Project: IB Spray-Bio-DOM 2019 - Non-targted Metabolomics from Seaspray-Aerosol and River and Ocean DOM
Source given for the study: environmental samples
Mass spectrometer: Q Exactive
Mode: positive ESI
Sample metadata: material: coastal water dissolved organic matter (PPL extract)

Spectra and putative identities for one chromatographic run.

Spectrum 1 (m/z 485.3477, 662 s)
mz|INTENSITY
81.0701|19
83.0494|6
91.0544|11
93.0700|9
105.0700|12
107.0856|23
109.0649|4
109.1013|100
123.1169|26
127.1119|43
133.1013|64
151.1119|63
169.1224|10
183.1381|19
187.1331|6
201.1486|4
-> Ion formula probably C27H49O7+. Estimated probability 0.65.
Assigned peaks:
- 81.0701: C6H9+
- 83.0494: C5H7O+
- 91.0544: C7H7+
- 93.0700: C7H9+
- 105.0700: C8H9+
- 107.0856: C8H11+
- 109.0649: C7H9O+
- 109.1013: C8H13+
- 123.1169: C9H15+
- 127.1119: C8H15O+
- 133.1013: C10H13+
- 151.1119: C10H15O+
- 169.1224: C10H17O2+
- 183.1381: C11H19O2+
- 187.1331: C10H19O3+
- 201.1486: C11H21O3+

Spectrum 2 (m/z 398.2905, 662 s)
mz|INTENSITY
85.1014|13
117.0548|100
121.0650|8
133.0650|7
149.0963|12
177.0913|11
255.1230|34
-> The ion is C22H40NO5+. Estimated probability 1.00.
Assigned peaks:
- 85.1014: C6H13+
- 117.0548: C5H9O3+
- 121.0650: C8H9O+
- 133.0650: C9H9O+
- 149.0963: C10H13O+
- 177.0913: C11H13O2+
- 255.1230: C13H19O5+ loss of C9H21N

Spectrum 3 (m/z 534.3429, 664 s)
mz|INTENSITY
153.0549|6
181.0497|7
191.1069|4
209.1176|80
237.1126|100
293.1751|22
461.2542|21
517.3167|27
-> C30H48NO7+; most likely C30H44O7 as [M+NH4]+. No structure assigned. Estimated probability 0.93.
Assigned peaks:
- 153.0549: C8H9O3+
- 181.0497: C9H9O4+
- 191.1069: C12H15O2+
- 209.1176: C12H17O3+
- 237.1126: C13H17O4+
- 293.1751: C17H25O4+
- 461.2542: C26H37O7+ loss of C4H11N
- 517.3167: C30H45O7+ loss of NH3

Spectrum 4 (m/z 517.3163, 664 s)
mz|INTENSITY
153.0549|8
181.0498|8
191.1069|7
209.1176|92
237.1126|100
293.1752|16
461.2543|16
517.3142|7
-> The ion is C30H45O7+. Estimated probability 0.99. Co-elutes with 3, which gives this ion as a fragment: possibly formed in the source.
Assigned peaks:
- 153.0549: C8H9O3+
- 181.0498: C9H9O4+
- 191.1069: C12H15O2+
- 209.1176: C12H17O3+
- 237.1126: C13H17O4+
- 293.1752: C17H25O4+
- 461.2543: C26H37O7+ loss of C4H8
- 517.3142: C30H45O7+ (precursor)

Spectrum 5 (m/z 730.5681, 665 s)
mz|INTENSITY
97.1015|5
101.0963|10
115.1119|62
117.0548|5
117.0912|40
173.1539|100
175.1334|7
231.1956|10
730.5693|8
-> C37H80NO12+; most likely C37H76O12 as [M+NH4]+. No structure assigned. Estimated probability 0.91.
Assigned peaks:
- 97.1015: C7H13+
- 101.0963: C6H13O+
- 115.1119: C7H15O+
- 117.0548: C5H9O3+
- 117.0912: C6H13O2+
- 173.1539: C10H21O2+
- 175.1334: C9H19O3+
- 231.1956: C13H27O3+
- 730.5693: C37H80NO12+ (precursor)
Structure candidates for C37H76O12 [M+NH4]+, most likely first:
- CCCCOCC(C)OCC(C)OCC(C)OCC(C)OCC(C)OCC(C)OCC(C)OCC(C)OCC(C)OCC(C)OCC(C)O 0.38
- CCCCOC(C)COC(C)COC(C)COC(C)COC(C)COC(C)COC(C)COC(C)COC(C)COC(C)COC(C)CO 0.13
- CCCCOCCCOCCCOCCCOCCCOCCCOCCCOCCCOCCCOCCCOCCCOCCCO 0.03
- something else 0.46

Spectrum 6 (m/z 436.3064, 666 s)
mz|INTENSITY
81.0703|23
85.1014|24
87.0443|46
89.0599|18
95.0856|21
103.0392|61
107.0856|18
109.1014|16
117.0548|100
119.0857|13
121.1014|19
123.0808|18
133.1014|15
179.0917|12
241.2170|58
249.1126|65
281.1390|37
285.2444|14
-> The ion is C25H42NO5+. Estimated probability 0.97.
Assigned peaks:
- 81.0703: C6H9+
- 85.1014: C6H13+
- 87.0443: C4H7O2+
- 95.0856: C7H11+
- 103.0392: C4H7O3+
- 107.0856: C8H11+
- 109.1014: C8H13+
- 117.0548: C5H9O3+
- 119.0857: C9H11+
- 121.1014: C9H13+
- 123.0808: C8H11O+
- 133.1014: C10H13+
- 179.0917: C7H15O5+
- 241.2170: C15H29O2+ loss of C10H13NO3
- 249.1126: C14H17O4+ loss of C11H25NO
- 281.1390: C15H21O5+ loss of C10H21N

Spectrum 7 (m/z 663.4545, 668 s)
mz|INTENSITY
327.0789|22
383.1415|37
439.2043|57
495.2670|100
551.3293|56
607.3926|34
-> Tris(2,4-di-tert-butylphenyl)phosphate, C42H63O4P, [M+H]+, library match (level 2). SMILES CC(C)(C)c1cc(C(C)(C)C)ccc1OP(=O)(Oc1ccc(C(C)(C)C)cc1C(C)(C)C)Oc1ccc(C(C)(C)C)cc1C(C)(C)C.
Assigned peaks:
- 383.1415: C22H24O4P+
- 439.2043: C26H32O4P+
- 495.2670: C30H40O4P+ loss of C12H24
- 551.3293: C34H48O4P+ loss of C8H16
- 607.3926: C38H56O4P+ loss of C4H8

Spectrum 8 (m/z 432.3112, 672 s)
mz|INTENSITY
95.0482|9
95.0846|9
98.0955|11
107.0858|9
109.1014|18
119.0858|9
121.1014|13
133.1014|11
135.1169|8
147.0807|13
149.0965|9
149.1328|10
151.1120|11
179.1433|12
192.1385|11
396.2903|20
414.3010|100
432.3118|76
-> The ion is C26H42NO4+. Estimated probability 1.00.
Assigned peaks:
- 107.0858: C8H11+
- 109.1014: C8H13+
- 119.0858: C9H11+
- 121.1014: C9H13+
- 133.1014: C10H13+
- 135.1169: C10H15+
- 147.0807: C10H11O+
- 149.0965: C10H13O+
- 149.1328: C11H17+
- 151.1120: C10H15O+
- 179.1433: C12H19O+
- 192.1385: C12H18NO+
- 396.2903: C26H38NO2+ loss of 2 H2O
- 414.3010: C26H40NO3+ loss of H2O
- 432.3118: C26H42NO4+ (precursor)

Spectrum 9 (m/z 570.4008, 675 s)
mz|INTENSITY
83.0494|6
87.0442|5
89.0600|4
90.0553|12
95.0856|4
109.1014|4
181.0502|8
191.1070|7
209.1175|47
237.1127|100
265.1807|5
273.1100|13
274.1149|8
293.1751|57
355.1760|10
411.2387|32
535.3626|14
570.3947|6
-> Ion formula probably C31H56NO8+. Estimated probability 0.80.
Assigned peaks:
- 83.0494: C5H7O+
- 87.0442: C4H7O2+
- 95.0856: C7H11+
- 109.1014: C8H13+
- 181.0502: C9H9O4+
- 191.1070: C12H15O2+
- 209.1175: C12H17O3+
- 237.1127: C13H17O4+
- 265.1807: C16H25O3+
- 293.1751: C17H25O4+
- 355.1760: C18H27O7+
- 411.2387: C22H35O7+ loss of C9H21NO
- 535.3626: C31H51O7+ loss of H2O + NH3
- 570.3947: C31H56NO8+ (precursor)

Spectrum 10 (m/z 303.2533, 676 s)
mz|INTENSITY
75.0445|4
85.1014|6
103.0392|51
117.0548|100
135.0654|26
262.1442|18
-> C17H35O4+; most likely C17H34O4 as [M+H]+. No structure assigned. Estimated probability 0.95.
Assigned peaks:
- 75.0445: C3H7O2+
- 85.1014: C6H13+
- 103.0392: C4H7O3+
- 117.0548: C5H9O3+ loss of C12H26O
- 135.0654: C5H11O4+ loss of C12H24

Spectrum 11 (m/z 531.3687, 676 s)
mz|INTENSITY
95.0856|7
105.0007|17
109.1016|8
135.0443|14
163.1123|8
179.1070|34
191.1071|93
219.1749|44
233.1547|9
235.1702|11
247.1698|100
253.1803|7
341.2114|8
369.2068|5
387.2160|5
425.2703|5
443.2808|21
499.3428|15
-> Ion formula probably C32H51O6+. Estimated probability 0.83.
Assigned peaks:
- 95.0856: C7H11+
- 109.1016: C8H13+
- 135.0443: C8H7O2+
- 163.1123: C11H15O+
- 179.1070: C11H15O2+
- 191.1071: C12H15O2+
- 219.1749: C15H23O+
- 233.1547: C15H21O2+
- 235.1702: C15H23O2+
- 247.1698: C16H23O2+
- 253.1803: C15H25O3+
- 341.2114: C22H29O3+ loss of C10H22O3
- 387.2160: C23H31O5+ loss of C9H20O
- 443.2808: C27H39O5+ loss of C5H12O
- 499.3428: C31H47O5+ loss of CH4O

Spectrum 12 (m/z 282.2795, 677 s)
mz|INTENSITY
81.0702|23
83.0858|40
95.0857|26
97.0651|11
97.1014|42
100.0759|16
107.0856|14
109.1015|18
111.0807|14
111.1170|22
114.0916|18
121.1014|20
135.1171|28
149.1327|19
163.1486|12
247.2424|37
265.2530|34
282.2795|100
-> Lipid FA 18:1 amide (C18H35NO, [M+H]+), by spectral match.
Assigned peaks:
- 81.0702: C6H9+
- 83.0858: C6H11+ loss of C12H25NO
- 95.0857: C7H11+ loss of C11H25NO
- 97.0651: C6H9O+ loss of C12H27N
- 97.1014: C7H13+ loss of C11H23NO
- 100.0759: C5H10NO+ loss of C13H26
- 107.0856: C8H11+ loss of C10H25NO
- 109.1015: C8H13+ loss of C10H23NO
- 111.0807: C7H11O+ loss of C11H25N
- 111.1170: C8H15+ loss of C10H21NO
- 114.0916: C6H12NO+ loss of C12H24
- 121.1014: C9H13+ loss of C9H23NO
- 135.1171: C10H15+ loss of C8H21NO
- 149.1327: C11H17+ loss of C7H19NO
- 247.2424: C18H31+ loss of H2O + NH3
- 265.2530: C18H33O+ loss of NH3
- 282.2795: C18H36NO+ (precursor)

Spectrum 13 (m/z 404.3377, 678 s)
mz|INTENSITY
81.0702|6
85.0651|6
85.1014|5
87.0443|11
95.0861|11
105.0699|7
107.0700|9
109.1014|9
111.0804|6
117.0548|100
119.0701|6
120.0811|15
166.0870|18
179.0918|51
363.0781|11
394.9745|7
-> Ion formula probably C22H46NO5+. This ion alone may not settle the call. Estimated probability 0.74.
Assigned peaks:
- 81.0702: C6H9+
- 85.0651: C5H9O+
- 85.1014: C6H13+
- 87.0443: C4H7O2+
- 95.0861: C7H11+
- 105.0699: C8H9+
- 107.0700: C4H11O3+
- 109.1014: C8H13+
- 111.0804: C7H11O+
- 117.0548: C5H9O3+
- 119.0701: C5H11O3+
- 120.0811: C8H10N+
- 166.0870: C9H12NO2+
- 179.0918: C7H15O5+

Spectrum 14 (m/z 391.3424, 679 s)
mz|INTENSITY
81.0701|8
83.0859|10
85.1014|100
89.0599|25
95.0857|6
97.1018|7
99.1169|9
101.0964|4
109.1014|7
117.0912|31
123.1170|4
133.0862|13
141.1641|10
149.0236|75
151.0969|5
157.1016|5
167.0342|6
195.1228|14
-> C22H47O5+; most likely C22H46O5 as [M+H]+. No structure assigned. Estimated probability 0.95.
Assigned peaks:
- 81.0701: C6H9+
- 83.0859: C6H11+
- 85.1014: C6H13+
- 95.0857: C7H11+
- 97.1018: C7H13+
- 99.1169: C7H15+
- 101.0964: C6H13O+
- 109.1014: C8H13+
- 117.0912: C6H13O2+
- 123.1170: C9H15+
- 141.1641: C10H21+
- 151.0969: C6H15O4+
- 195.1228: C8H19O5+ loss of C14H28
Structure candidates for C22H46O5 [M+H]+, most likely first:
- 2-[2-[2-(2-tetradecoxyethoxy)ethoxy]ethoxy]ethanol, CCCCCCCCCCCCCCOCCOCCOCCOCCO 0.08
- CCCCCCCCCCOCC(C)OCC(C)OCC(C)OCC(C)O 0.04
- something else 0.88

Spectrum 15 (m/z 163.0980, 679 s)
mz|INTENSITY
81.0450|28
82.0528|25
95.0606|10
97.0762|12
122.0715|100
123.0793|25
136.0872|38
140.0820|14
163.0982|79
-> The ion is C8H11N4+. Estimated probability 1.00.
Assigned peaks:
- 81.0450: C4H5N2+ loss of C4H6N2
- 95.0606: C5H7N2+ loss of C3H4N2
- 97.0762: C5H9N2+ loss of C3H2N2
- 122.0715: C6H8N3+ loss of C2H3N
- 123.0793: C6H9N3+•
- 136.0872: C7H10N3+ loss of HCN
- 163.0982: C8H11N4+ (precursor)

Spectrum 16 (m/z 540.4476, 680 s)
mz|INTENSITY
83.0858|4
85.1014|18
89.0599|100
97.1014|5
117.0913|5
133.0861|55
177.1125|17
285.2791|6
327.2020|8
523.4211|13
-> C28H62NO8+; most likely C28H58O8 as [M+NH4]+. No structure assigned. Estimated probability 0.99.
Assigned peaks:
- 83.0858: C6H11+
- 85.1014: C6H13+
- 97.1014: C7H13+
- 117.0913: C6H13O2+
- 285.2791: C18H37O2+
- 327.2020: C14H31O8+
- 523.4211: C28H59O8+ loss of NH3
Structure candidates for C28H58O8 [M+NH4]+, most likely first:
- CCCCCCCCCCCCCCOCCOCCOCCOCCOCCOCCOCCO 0.50
- something else 0.50

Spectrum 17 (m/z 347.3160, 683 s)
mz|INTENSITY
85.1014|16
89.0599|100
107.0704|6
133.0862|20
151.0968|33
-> The ion is C20H43O4+. Estimated probability 1.00.
Assigned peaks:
- 85.1014: C6H13+
- 107.0704: C4H11O3+
- 151.0968: C6H15O4+ loss of C14H28

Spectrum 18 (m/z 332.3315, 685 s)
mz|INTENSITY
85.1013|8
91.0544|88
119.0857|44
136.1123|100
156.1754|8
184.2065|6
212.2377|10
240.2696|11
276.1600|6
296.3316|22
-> The ion is C23H42N+. Estimated probability 1.00.
Assigned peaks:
- 85.1013: C6H13+
- 91.0544: C7H7+
- 119.0857: C9H11+
- 136.1123: C9H14N+ loss of C14H28
- 156.1754: C10H22N+ loss of C13H20
- 184.2065: C12H26N+ loss of C11H16
- 212.2377: C14H30N+ loss of C9H12
- 240.2696: C16H34N+ loss of C7H8

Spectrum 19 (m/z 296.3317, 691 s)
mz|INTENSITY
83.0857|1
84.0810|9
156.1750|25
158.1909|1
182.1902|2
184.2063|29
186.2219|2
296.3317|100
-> C20H42N+; most likely C20H42N as [M]+. No structure assigned. Estimated probability 0.78.
Assigned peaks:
- 83.0857: C6H11+
- 84.0810: C5H10N+
- 156.1750: C10H22N+ loss of C10H20
- 158.1909: C10H24N+ loss of C10H18
- 182.1902: C12H24N+ loss of C8H18
- 184.2063: C12H26N+ loss of C8H16
- 186.2219: C12H28N+ loss of C8H14
- 296.3317: C20H42N+ (precursor)

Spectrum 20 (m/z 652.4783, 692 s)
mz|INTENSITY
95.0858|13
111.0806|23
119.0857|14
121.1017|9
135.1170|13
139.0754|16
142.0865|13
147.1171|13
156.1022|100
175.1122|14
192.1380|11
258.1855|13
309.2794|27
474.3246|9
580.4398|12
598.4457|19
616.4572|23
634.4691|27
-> The ion is C37H66NO8+. Estimated probability 0.97.
Assigned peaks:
- 95.0858: C7H11+
- 111.0806: C7H11O+
- 119.0857: C9H11+
- 121.1017: C9H13+
- 135.1170: C10H15+
- 139.0754: C8H11O2+
- 142.0865: C7H12NO2+
- 147.1171: C11H15+
- 156.1022: C8H14NO2+
- 175.1122: C12H15O+
- 192.1380: C12H18NO+
- 258.1855: C17H24NO+
- 309.2794: C20H37O2+
- 598.4457: C37H60NO5+ loss of 3 H2O
- 616.4572: C37H62NO6+ loss of 2 H2O
- 634.4691: C37H64NO7+ loss of H2O

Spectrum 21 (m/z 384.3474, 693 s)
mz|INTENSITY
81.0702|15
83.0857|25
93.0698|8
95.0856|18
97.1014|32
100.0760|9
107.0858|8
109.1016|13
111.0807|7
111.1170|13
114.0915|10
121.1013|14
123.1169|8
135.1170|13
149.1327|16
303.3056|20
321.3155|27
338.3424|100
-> C23H46NO3+; most likely C23H45NO3 as [M+H]+. No structure assigned. Estimated probability 0.98.
Assigned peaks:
- 81.0702: C6H9+
- 83.0857: C6H11+
- 93.0698: C7H9+
- 95.0856: C7H11+
- 97.1014: C7H13+
- 100.0760: C5H10NO+
- 107.0858: C8H11+
- 109.1016: C8H13+
- 111.0807: C7H11O+
- 111.1170: C8H15+
- 114.0915: C6H12NO+
- 121.1013: C9H13+
- 123.1169: C9H15+
- 135.1170: C10H15+
- 149.1327: C11H17+
- 303.3056: C22H39+ loss of CH7NO3
- 321.3155: C22H41O+ loss of CH5NO2
- 338.3424: C22H44NO+ loss of CH2O2
Structure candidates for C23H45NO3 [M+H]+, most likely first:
- 23-amino-23-oxotricosanoic acid, NC(=O)CCCCCCCCCCCCCCCCCCCCCC(=O)O 0.14
- something else 0.86

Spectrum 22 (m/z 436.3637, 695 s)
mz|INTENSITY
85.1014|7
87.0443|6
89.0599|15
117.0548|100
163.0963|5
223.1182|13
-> C23H50NO6+; most likely C23H46O6 as [M+NH4]+. No structure assigned. Estimated probability 0.98.
Assigned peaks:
- 85.1014: C6H13+
- 87.0443: C4H7O2+
- 117.0548: C5H9O3+
- 163.0963: C7H15O4+
- 223.1182: C9H19O6+
Structure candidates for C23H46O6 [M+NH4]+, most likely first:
- CCCCCCCCCCCCCCOCCOCCOCCOCC(=O)OC (in silico) 0.20
- something else 0.80

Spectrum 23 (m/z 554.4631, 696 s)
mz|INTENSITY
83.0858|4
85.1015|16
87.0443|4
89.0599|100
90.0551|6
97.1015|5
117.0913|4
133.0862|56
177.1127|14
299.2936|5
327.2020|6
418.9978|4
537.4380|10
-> C29H64NO8+; most likely C29H60O8 as [M+NH4]+. No structure assigned. Estimated probability 0.96.
Assigned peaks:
- 83.0858: C6H11+
- 85.1015: C6H13+
- 87.0443: C4H7O2+
- 97.1015: C7H13+
- 117.0913: C6H13O2+
- 327.2020: C14H31O8+
- 537.4380: C29H61O8+ loss of NH3
Structure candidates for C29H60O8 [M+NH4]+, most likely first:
- CCCCCCCCCCCCCCCOCCOCCOCCOCCOCCOCCOCCO 0.48
- something else 0.52

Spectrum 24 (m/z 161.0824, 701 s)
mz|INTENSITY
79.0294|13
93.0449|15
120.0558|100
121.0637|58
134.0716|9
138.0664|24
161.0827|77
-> The ion is C8H9N4+. Estimated probability 1.00.
Assigned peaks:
- 79.0294: C4H3N2+ loss of C4H6N2
- 93.0449: C5H5N2+ loss of C3H4N2
- 120.0558: C6H6N3+ loss of C2H3N
- 121.0637: C6H7N3+•
- 134.0716: C7H8N3+ loss of HCN
- 161.0827: C8H9N4+ (precursor)

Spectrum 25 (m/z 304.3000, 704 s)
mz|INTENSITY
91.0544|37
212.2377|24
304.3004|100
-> The ion is C21H38N+. Estimated probability 1.00.
Assigned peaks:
- 91.0544: C7H7+
- 212.2377: C14H30N+ loss of C7H8
- 304.3004: C21H38N+ (precursor)

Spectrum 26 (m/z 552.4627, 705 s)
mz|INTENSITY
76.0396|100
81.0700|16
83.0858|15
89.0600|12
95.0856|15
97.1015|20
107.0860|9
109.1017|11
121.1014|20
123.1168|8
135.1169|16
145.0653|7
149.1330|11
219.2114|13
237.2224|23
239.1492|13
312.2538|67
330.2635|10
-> The ion is C33H62NO5+. Estimated probability 0.99.
Assigned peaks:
- 76.0396: C2H6NO2+
- 81.0700: C6H9+
- 83.0858: C6H11+
- 95.0856: C7H11+
- 97.1015: C7H13+
- 107.0860: C8H11+
- 109.1017: C8H13+
- 121.1014: C9H13+
- 123.1168: C9H15+
- 135.1169: C10H15+
- 145.0653: C10H9O+
- 149.1330: C11H17+
- 219.2114: C16H27+
- 237.2224: C16H29O+
- 312.2538: C18H34NO3+
- 330.2635: C18H36NO4+

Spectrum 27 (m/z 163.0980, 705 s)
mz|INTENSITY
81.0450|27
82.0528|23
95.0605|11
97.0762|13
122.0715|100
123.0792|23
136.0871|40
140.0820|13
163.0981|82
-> The ion is C8H11N4+. Estimated probability 1.00.
Assigned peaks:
- 81.0450: C4H5N2+ loss of C4H6N2
- 95.0605: C5H7N2+ loss of C3H4N2
- 97.0762: C5H9N2+ loss of C3H2N2
- 122.0715: C6H8N3+ loss of C2H3N
- 123.0792: C6H9N3+•
- 136.0871: C7H10N3+ loss of HCN
- 163.0981: C8H11N4+ (precursor)

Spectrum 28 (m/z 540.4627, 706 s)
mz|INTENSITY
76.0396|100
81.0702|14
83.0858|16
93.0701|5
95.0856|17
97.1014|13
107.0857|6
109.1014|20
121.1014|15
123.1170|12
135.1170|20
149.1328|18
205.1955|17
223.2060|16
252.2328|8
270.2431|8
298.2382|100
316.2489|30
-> The ion is C32H62NO5+. Likely class: Carboxylic acids and derivatives. Estimated probability 1.00.
Assigned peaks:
- 76.0396: C2H6NO2+
- 81.0702: C6H9+
- 83.0858: C6H11+
- 93.0701: C7H9+
- 95.0856: C7H11+
- 97.1014: C7H13+
- 107.0857: C8H11+
- 109.1014: C8H13+
- 121.1014: C9H13+
- 123.1170: C9H15+
- 135.1170: C10H15+
- 149.1328: C11H17+
- 205.1955: C15H25+
- 223.2060: C15H27O+
- 252.2328: C16H30NO+
- 270.2431: C16H32NO2+
- 298.2382: C17H32NO3+
- 316.2489: C17H34NO4+

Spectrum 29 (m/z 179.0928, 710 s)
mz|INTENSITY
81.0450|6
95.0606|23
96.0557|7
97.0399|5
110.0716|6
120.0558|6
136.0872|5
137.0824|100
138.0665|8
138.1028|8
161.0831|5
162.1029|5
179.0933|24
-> The ion is C8H11N4O+. Estimated probability 0.96.
Assigned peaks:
- 81.0450: C4H5N2+ loss of C4H6N2O
- 95.0606: C5H7N2+ loss of C3H4N2O
- 96.0557: C4H6N3+ loss of C4H5NO
- 97.0399: C4H5N2O+ loss of C4H6N2
- 110.0716: C5H8N3+ loss of C3H3NO
- 120.0558: C6H6N3+ loss of C2H5NO
- 136.0872: C7H10N3+ loss of HNCO
- 137.0824: C6H9N4+ loss of C2H2O
- 138.0665: C6H8N3O+ loss of C2H3N
- 161.0831: C8H9N4+ loss of H2O
- 179.0933: C8H11N4O+ (precursor)
